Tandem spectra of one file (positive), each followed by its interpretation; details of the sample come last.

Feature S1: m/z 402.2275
**70-100%** 133.0649 [C9H9O+]
**10-30%** 235.1335 [C14H19O3+] / 273.1592
**0-10%** 89.0600 / 121.0648 [C8H9O+] / 272.1570
-> Likely formula C23H28O5 ([M+NH4]+, ion C23H32NO5+). Estimated probability 0.92. Retention time: 5.2 min.

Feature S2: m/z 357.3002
**70-100%** 81.0701 [C6H9+] / 95.0856 [C7H11+] / 121.1013 [C9H13+] / 135.1169 [C10H15+] / 247.2423 [C18H31+] / 265.2527 [C18H33O+] / 339.2900 [C21H39O3+]
**30-70%** 83.0857 [C6H11+] / 93.0700 [C7H9+] / 97.1013 [C7H13+] / 107.0857 [C8H11+] / 109.1014 [C8H13+] / 149.1327 [C11H17+]
**10-30%** 79.0545 / 85.1015 [C6H13+] / 97.0650 [C6H9O+] / 111.0805 [C7H11O+] / 111.1170 [C8H15+] / 123.1170 [C9H15+] / 137.1327 [C10H17+] / 151.1482 [C11H19+] / 163.1484 [C12H19+] / 165.1639 [C12H21+] / 177.1638 [C13H21+] / 357.3000 [C21H41O4+ precursor]
**0-10%** 125.0961 [C8H13O+] / 139.1120 [C9H15O+] / 309.1482
-> Lipid MG 18:1 (C21H40O4, [M+H]+), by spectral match. (monoacylglycerol). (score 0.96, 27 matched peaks). Retention time: 5.3 min.

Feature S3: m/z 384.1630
**70-100%** 252.0693 [C12H14NO3S+]
**10-30%** 177.0913 [C11H13O2+] / 384.1636 [C22H26NO3S+ precursor]
**0-10%** 178.0325 [C9H8NOS+]
-> Likely formula C22H25NO3S ([M+H]+, ion C22H26NO3S+). Estimated probability 0.92. Retention time: 5.3 min.

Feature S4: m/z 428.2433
**70-100%** 119.0858 [C9H11+]
**10-30%** 135.0808 [C9H11O+] / 163.1119 [C11H15O+] / 359.1685
**0-10%** 133.0652 [C9H9O+]
-> Best ion formula, uncertain: C25H34NO5+. This ion alone may not settle the call. Estimated probability 0.85. Retention time: 5.4 min.

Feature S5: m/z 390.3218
**70-100%** 355.2852 [C21H39O4+]
**10-30%** 81.0702 [C6H9+] / 83.0858 [C6H11+] / 95.0857 [C7H11+] / 97.1014 [C7H13+] / 109.1014 [C8H13+] / 123.1170 [C9H15+] / 141.1276 [C9H17O+] / 245.2269 [C18H29+] / 263.2373 [C18H31O+] / 299.2579 [C18H35O3+]
**0-10%** 111.1170 [C8H15+] / 133.1013 [C10H13+] / 155.1433 [C10H19O+] / 161.1330 [C12H17+] / 253.2530 [C17H33O+] / 281.2480 [C18H33O2+]
-> Composition C21H44NO5+; not identified further. Estimated probability 1.00. Retention time: 5.4 min.

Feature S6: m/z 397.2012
**70-100%** 95.0493 [C6H7O+] / 119.0857 [C9H11+]
**10-30%** 133.0650 [C9H9O+]
**0-10%** 83.0494 [C5H7O+] / 107.0858 [C8H11+] / 113.0598 [C6H9O2+] / 135.0806 [C9H11O+] / 263.1278 [C15H19O4+]
-> Best ion formula, uncertain: C24H29O5+. Estimated probability 0.83. Retention time: 5.5 min.

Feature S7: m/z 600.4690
**70-100%** 89.0599 [C4H9O2+]
**30-70%** 133.0862 [C6H13O3+]
**10-30%** 85.1013 [C6H13+] / 177.1125 [C8H17O4+]
**0-10%** 87.0444 [C4H7O2+] / 117.0911 [C6H13O2+] / 257.2481 [C16H33O2+] / 447.3461 / 583.4413 [C30H63O10+]
-> Likely formula C30H62O10 ([M+NH4]+, ion C30H66NO10+). Estimated probability 0.97. Retention time: 5.7 min.
Candidates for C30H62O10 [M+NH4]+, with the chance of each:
- CCCCCCCCCCOCC(C)OCC(C)OCCOCCOCCOCCOCCOCCOCCO 0.51
- Polidocanol, CCCCCCCCCCCCOCCOCCOCCOCCOCCOCCOCCOCCOCCO 0.03
- not listed 0.46

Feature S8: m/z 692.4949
**70-100%** 89.0599 [C4H9O2+]
**30-70%** 133.0861 [C6H13O3+] / 305.2476 [C20H33O2+]
**10-30%** 85.1014 [C6H13+] / 87.0442 [C4H7O2+] / 121.0650 [C8H9O+] / 131.0705 [C6H11O3+] / 147.0809 [C10H11O+] / 177.1126 [C8H17O4+] / 261.2219
**0-10%** 149.0967 [C10H13O+] / 165.0915 [C10H13O2+] / 175.0969 [C8H15O4+] / 349.2741 [C22H37O3+] / 675.4695 [C36H67O11+]
-> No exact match. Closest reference: Nonoxynol-9, CCCCCCCCCc1ccc(OCCOCCOCCOCCOCCOCCOCCOCCOCCO)cc1 ([M+NH4]+ 634.4525), shifted by +58.0419 (+C3H6O). Formula C36H66O11, [M+NH4]+. The scaffold is a hypothesis. Retention time: 5.7 min.

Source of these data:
Organism: Homo sapiens
Instrument: Q Exactive
Study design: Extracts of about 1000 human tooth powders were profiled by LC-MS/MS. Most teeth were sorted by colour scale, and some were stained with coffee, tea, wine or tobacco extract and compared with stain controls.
This injection: extract: methanol-water (1:1); method: C18 reverse phase, ESI positive, Q Exactive; clinical group: no disease reported; material: tooth powder
Project: phase2 1000 teeth
Repository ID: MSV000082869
